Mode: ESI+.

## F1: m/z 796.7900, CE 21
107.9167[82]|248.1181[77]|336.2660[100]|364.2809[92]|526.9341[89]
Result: Unknown. It comes off at 14.1 min.

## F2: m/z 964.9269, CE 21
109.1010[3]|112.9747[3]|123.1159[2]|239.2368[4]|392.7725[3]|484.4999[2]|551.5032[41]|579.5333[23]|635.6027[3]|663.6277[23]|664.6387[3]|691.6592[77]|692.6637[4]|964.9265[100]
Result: Peaks explained: 691.6592 C45H87O4+, 551.5032 C35H67O4+. Lipid: TG 58:0 (C61H118O6, [M+NH4]+). It comes off at 14.1 min.

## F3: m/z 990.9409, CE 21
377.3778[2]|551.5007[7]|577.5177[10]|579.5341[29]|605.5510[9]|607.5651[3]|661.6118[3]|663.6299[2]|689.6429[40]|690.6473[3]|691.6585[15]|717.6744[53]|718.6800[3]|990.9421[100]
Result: Peaks explained: 717.6744 C47H89O4+, 691.6585 C45H87O4+, 689.6429 C45H85O4+, 605.5510 C39H73O4+, 579.5341 C37H71O4+, 577.5177 C37H69O4+. triacylglycerol; TG 60:1; C63H120O6; [M+NH4]+. It comes off at 14.1 min.

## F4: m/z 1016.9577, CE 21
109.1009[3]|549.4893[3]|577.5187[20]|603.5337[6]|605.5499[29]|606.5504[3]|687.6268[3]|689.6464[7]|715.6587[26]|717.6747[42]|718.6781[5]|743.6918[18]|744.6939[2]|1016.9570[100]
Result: Main product ions: 743.6918 C49H91O4+, 717.6747 C47H89O4+, 715.6587 C47H87O4+, 605.5499 C39H73O4+, 603.5337 C39H71O4+, 577.5187 C37H69O4+. Level 3: TG 62:2 | C65H122O6 | [M+NH4]+. It comes off at 14.2 min.

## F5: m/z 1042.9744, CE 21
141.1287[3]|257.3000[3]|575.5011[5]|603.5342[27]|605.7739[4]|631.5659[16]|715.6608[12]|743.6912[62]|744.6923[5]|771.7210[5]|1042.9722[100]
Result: Fragment formulas: 743.6912 C49H91O4+, 631.5659 C41H75O4+, 603.5342 C39H71O4+. Likely formula C67H124O6 ([M+NH4]+, ion C67H128NO6+). Likely class: Glycerolipids. It comes off at 14.3 min.

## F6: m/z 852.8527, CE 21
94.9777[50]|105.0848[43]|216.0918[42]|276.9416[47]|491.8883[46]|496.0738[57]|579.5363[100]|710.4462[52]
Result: Unassigned. It comes off at 14.5 min.

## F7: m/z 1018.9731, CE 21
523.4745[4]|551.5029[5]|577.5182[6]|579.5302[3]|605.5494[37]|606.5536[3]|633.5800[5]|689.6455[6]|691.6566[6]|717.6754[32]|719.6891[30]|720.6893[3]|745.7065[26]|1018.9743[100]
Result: Main product ions: 717.6754 C47H89O4+, 605.5494 C39H73O4+. Level 3: TG 62:1 | C65H124O6 | [M+NH4]+. It comes off at 14.5 min.

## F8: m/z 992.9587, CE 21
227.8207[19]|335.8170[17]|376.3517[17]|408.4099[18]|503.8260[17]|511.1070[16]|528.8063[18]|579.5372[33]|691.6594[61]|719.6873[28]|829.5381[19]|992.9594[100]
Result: triacylglycerol; TG 60:0; C63H122O6; [M+NH4]+. It comes off at 14.5 min.

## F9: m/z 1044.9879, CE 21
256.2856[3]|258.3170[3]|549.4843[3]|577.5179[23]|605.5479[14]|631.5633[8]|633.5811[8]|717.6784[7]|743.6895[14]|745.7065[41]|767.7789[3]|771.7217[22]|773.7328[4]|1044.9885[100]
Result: Peaks explained: 771.7217 C51H95O4+, 745.7065 C49H93O4+, 743.6895 C49H91O4+, 577.5179 C37H69O4+. Tentative composition C67H130NO6+. It comes off at 14.6 min.

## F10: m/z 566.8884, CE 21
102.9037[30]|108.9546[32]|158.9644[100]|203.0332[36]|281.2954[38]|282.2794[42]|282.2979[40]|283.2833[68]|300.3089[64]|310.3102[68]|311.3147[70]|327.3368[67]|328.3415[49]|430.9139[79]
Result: Unknown. It comes off at 14.9 min.

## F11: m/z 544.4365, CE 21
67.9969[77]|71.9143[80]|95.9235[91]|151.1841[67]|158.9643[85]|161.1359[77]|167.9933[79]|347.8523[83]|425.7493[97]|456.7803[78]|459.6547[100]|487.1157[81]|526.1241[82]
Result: Unknown. It comes off at 15.0 min.

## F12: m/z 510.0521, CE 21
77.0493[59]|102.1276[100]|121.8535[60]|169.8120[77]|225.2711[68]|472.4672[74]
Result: Unknown. It comes off at 15.0 min.

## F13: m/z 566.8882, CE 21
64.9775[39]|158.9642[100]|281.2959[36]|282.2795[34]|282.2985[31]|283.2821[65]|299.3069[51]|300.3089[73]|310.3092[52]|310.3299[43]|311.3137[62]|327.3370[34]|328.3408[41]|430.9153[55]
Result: No annotation. It comes off at 15.6 min.

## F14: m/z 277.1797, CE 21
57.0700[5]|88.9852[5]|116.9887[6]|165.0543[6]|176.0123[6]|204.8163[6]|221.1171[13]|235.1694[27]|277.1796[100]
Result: Fragments: 235.1694 C15H23O2+, 221.1171 C13H17O3+, 165.0543 C9H9O3+, 57.0700 C4H9+. Composition C17H25O3+; not identified further. It comes off at 16.0 min.
Chance of each structure for C17H24O3 [M+H]+: (2,6-ditert-butyl-4-formylphenyl) acetate, CC(=O)Oc1c(C(C)(C)C)cc(C=O)cc1C(C)(C)C, p=0.20; 5,6-dibutoxy-2,3-dihydroinden-1-one, CCCCOc1cc2c(cc1OCCCC)C(=O)CC2, p=0.08; (3,6-ditert-butyl-2-formylphenyl) acetate, CC(=O)Oc1c(C(C)(C)C)ccc(C(C)(C)C)c1C=O, p=0.04; none of these, p=0.68

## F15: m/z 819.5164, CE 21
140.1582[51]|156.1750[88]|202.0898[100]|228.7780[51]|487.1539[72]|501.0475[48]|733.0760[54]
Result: Not annotated. It comes off at 16.5 min.

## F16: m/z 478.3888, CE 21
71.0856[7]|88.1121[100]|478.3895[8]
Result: Composition C29H52NO4+; not identified further. Likely class: Steroids and steroid derivatives. It comes off at 17.1 min.

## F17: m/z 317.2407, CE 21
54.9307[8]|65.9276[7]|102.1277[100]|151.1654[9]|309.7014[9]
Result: Unassigned. It comes off at 17.5 min.

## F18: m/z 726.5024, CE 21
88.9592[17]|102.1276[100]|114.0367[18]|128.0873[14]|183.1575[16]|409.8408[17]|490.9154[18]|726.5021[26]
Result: Not annotated. It comes off at 17.6 min.

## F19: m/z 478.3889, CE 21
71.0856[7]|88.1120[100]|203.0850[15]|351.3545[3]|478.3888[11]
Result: Tentative composition C29H52NO4+. It comes off at 18.3 min.

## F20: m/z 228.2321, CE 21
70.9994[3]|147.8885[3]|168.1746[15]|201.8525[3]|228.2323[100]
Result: Composition C14H30NO+; not identified further. It comes off at 18.3 min.

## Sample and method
Species: Homo sapiens; human cytomegalovirus
Instrument: Thermo Orbitrap Exploris 240
Study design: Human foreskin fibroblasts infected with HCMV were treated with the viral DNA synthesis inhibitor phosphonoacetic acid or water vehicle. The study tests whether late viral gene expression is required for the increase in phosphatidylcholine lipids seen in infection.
Method: positive mode, reversed phase C18
Strain: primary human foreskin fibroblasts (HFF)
Treatment: HCMV infection with vehicle (water)
Material: cultured primary fibroblast cells
Time: 72 hours post infection
Project: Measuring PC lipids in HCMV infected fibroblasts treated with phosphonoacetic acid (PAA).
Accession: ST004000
